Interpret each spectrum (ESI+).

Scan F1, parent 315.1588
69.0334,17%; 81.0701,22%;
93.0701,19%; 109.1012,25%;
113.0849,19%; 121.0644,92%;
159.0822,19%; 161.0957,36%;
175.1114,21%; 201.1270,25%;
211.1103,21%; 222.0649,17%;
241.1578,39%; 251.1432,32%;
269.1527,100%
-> Likely formula C19H22O4 ([M+H]+, ion C19H23O4+). Confidence 0.90.
Ranked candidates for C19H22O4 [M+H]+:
CC1=C2CCC(C)C3(COC(c4ccoc4)C3=O)C2CC(=O)C1: 0.30
CC12CCC3C(=O)OC(c4ccoc4)CC3(C)C1CC=CC2=O: 0.30
Dehydrocrotonin, CC1=CC(=O)CC2C1CCC(C)C21CC(c2ccoc2)OC1=O: 0.13
CC1CCC2=C(C=O)CCCC2C12CC(c1ccoc1)OC2=O: 0.05
not listed: 0.22
Peak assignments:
269.1527: C18H21O2+
251.1432: C18H19O+
241.1578: C17H21O+
201.1270: C14H17O+
175.1114: C12H15O+
161.0957: C11H13O+
121.0644: C8H9O+
109.1012: C8H13+
93.0701: C7H9+
81.0701: C6H9+
69.0334: C4H5O+

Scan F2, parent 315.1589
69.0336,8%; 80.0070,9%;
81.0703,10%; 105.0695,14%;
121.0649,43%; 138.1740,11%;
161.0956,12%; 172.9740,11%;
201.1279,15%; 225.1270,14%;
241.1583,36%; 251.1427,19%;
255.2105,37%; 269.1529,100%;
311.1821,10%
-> Likely formula C19H22O4 ([M+H]+, ion C19H23O4+). Confidence 0.90.
Ranked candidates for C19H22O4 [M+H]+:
CC1=C2CCC(C)C3(COC(c4ccoc4)C3=O)C2CC(=O)C1: 0.30
CC12CCC3C(=O)OC(c4ccoc4)CC3(C)C1CC=CC2=O: 0.30
Dehydrocrotonin, CC1=CC(=O)CC2C1CCC(C)C21CC(c2ccoc2)OC1=O: 0.13
CC1CCC2=C(C=O)CCCC2C12CC(c1ccoc1)OC2=O: 0.05
not listed: 0.22
Peak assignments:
269.1529: C18H21O2+
251.1427: C18H19O+
241.1583: C17H21O+
225.1270: C16H17O+
201.1279: C14H17O+
161.0956: C11H13O+
121.0649: C8H9O+
105.0695: C8H9+
81.0703: C6H9+
69.0336: C4H5O+

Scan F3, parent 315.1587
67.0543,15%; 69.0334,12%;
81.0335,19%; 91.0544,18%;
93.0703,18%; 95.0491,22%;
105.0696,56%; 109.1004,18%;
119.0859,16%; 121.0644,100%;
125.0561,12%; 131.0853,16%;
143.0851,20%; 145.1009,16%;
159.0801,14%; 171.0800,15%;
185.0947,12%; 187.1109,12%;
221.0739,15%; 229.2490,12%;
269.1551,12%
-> Ion formula C19H23O4+; adduct and structure open. Confidence 0.98.
Ranked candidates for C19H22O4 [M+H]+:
CC1=C2CCC(C)C3(COC(c4ccoc4)C3=O)C2CC(=O)C1: 0.30
CC12CCC3C(=O)OC(c4ccoc4)CC3(C)C1CC=CC2=O: 0.25
Dehydrocrotonin, CC1=CC(=O)CC2C1CCC(C)C21CC(c2ccoc2)OC1=O: 0.15
not listed: 0.30
Peak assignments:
187.1109: C13H15O+
171.0800: C12H11O+
159.0801: C11H11O+
145.1009: C11H13+
143.0851: C11H11+
131.0853: C10H11+
121.0644: C8H9O+
119.0859: C9H11+
109.1004: C8H13+
105.0696: C8H9+
95.0491: C6H7O+
93.0703: C7H9+
91.0544: C7H7+
81.0335: C5H5O+
69.0334: C4H5O+
67.0543: C5H7+

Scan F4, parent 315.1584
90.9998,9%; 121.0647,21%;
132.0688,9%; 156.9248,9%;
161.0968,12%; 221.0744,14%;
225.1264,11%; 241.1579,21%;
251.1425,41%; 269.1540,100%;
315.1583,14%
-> Likely formula C19H22O4 ([M+H]+, ion C19H23O4+). Confidence 0.91.
Ranked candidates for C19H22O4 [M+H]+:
CC1=C2CCC(C)C3(COC(c4ccoc4)C3=O)C2CC(=O)C1: 0.30
CC12CCC3C(=O)OC(c4ccoc4)CC3(C)C1CC=CC2=O: 0.30
Dehydrocrotonin, CC1=CC(=O)CC2C1CCC(C)C21CC(c2ccoc2)OC1=O: 0.13
CC1CCC2=C(C=O)CCCC2C12CC(c1ccoc1)OC2=O: 0.05
not listed: 0.22
Peak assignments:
315.1583: C19H23O4+ precursor
269.1540: C18H21O2+
251.1425: C18H19O+
241.1579: C17H21O+
161.0968: C11H13O+
121.0647: C8H9O+

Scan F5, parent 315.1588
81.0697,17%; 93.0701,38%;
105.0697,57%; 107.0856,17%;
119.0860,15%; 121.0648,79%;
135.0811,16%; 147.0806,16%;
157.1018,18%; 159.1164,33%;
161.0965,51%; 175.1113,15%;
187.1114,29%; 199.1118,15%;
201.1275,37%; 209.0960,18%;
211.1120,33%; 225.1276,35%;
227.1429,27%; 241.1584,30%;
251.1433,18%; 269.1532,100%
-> Likely formula C19H22O4 ([M+H]+, ion C19H23O4+). Confidence 0.95.
Ranked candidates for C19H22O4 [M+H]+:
CC1=C2CCC(C)C3(COC(c4ccoc4)C3=O)C2CC(=O)C1: 0.24
Dehydrocrotonin, CC1=CC(=O)CC2C1CCC(C)C21CC(c2ccoc2)OC1=O: 0.18
CC12CCC3C(=O)OC(c4ccoc4)CC3(C)C1CC=CC2=O: 0.05
CC1CCC2=C(C=O)CCCC2C12CC(c1ccoc1)OC2=O: 0.04
CC1=C2CCC(C)C3(CC(c4ccoc4)OC3=O)C2CCC1=O: 0.03
not listed: 0.46
Peak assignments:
269.1532: C18H21O2+
251.1433: C18H19O+
241.1584: C17H21O+
227.1429: C16H19O+
225.1276: C16H17O+
211.1120: C15H15O+
209.0960: C15H13O+
201.1275: C14H17O+
199.1118: C14H15O+
187.1114: C13H15O+
175.1113: C12H15O+
161.0965: C11H13O+
159.1164: C12H15+
157.1018: C12H13+
147.0806: C10H11O+
135.0811: C9H11O+
121.0648: C8H9O+
119.0860: C9H11+
107.0856: C8H11+
105.0697: C8H9+
93.0701: C7H9+
81.0697: C6H9+

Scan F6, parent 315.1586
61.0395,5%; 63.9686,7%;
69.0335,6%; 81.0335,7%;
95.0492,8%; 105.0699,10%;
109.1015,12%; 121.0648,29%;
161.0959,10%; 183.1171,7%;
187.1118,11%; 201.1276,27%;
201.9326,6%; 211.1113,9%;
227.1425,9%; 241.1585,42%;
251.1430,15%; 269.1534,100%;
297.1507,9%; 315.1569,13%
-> Likely formula C19H22O4 ([M+H]+, ion C19H23O4+). Confidence 0.92.
Ranked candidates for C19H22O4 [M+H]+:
CC1=C2CCC(C)C3(COC(c4ccoc4)C3=O)C2CC(=O)C1: 0.30
CC12CCC3C(=O)OC(c4ccoc4)CC3(C)C1CC=CC2=O: 0.30
Dehydrocrotonin, CC1=CC(=O)CC2C1CCC(C)C21CC(c2ccoc2)OC1=O: 0.13
CC1CCC2=C(C=O)CCCC2C12CC(c1ccoc1)OC2=O: 0.05
not listed: 0.22
Peak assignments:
315.1569: C19H23O4+ precursor
269.1534: C18H21O2+
251.1430: C18H19O+
241.1585: C17H21O+
227.1425: C16H19O+
211.1113: C15H15O+
201.1276: C14H17O+
187.1118: C13H15O+
183.1171: C14H15+
161.0959: C11H13O+
121.0648: C8H9O+
109.1015: C8H13+
105.0699: C8H9+
95.0492: C6H7O+
81.0335: C5H5O+
69.0335: C4H5O+

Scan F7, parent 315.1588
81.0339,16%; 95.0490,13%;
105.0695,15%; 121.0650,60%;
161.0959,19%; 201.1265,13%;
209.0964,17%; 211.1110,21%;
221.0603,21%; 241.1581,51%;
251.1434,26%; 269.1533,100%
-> Likely formula C19H22O4 ([M+H]+, ion C19H23O4+). Confidence 0.92.
Ranked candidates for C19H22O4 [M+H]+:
CC1=C2CCC(C)C3(COC(c4ccoc4)C3=O)C2CC(=O)C1: 0.30
CC12CCC3C(=O)OC(c4ccoc4)CC3(C)C1CC=CC2=O: 0.30
Dehydrocrotonin, CC1=CC(=O)CC2C1CCC(C)C21CC(c2ccoc2)OC1=O: 0.13
CC1CCC2=C(C=O)CCCC2C12CC(c1ccoc1)OC2=O: 0.05
not listed: 0.22
Peak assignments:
269.1533: C18H21O2+
251.1434: C18H19O+
241.1581: C17H21O+
211.1110: C15H15O+
209.0964: C15H13O+
201.1265: C14H17O+
161.0959: C11H13O+
121.0650: C8H9O+
105.0695: C8H9+
95.0490: C6H7O+
81.0339: C5H5O+

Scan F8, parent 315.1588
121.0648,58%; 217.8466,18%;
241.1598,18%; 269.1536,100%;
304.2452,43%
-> Ion formula C19H23O4+; adduct and structure open. Confidence 0.99.
Ranked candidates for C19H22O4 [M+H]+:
CC1=CC(=O)CC2C1CCC(C)C21COC(c2ccoc2)C1=O: 0.30
not listed: 0.70
Peak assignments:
269.1536: C18H21O2+
121.0648: C8H9O+

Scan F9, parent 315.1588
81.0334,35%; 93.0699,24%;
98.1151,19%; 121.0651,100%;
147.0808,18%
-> Ion formula C19H23O4+; adduct and structure open. Confidence 0.96.
Ranked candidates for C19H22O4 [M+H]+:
COc1ccc(C=C(C)c2cc(OC)c(OC)c(OC)c2)cc1: 0.08
CC12CCC3C(CCC4=CC(=O)C=CC43C)C1C(=O)CC(=O)O2: 0.05
not listed: 0.87
Peak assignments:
147.0808: C10H11O+
121.0651: C8H9O+
93.0699: C7H9+
81.0334: C5H5O+
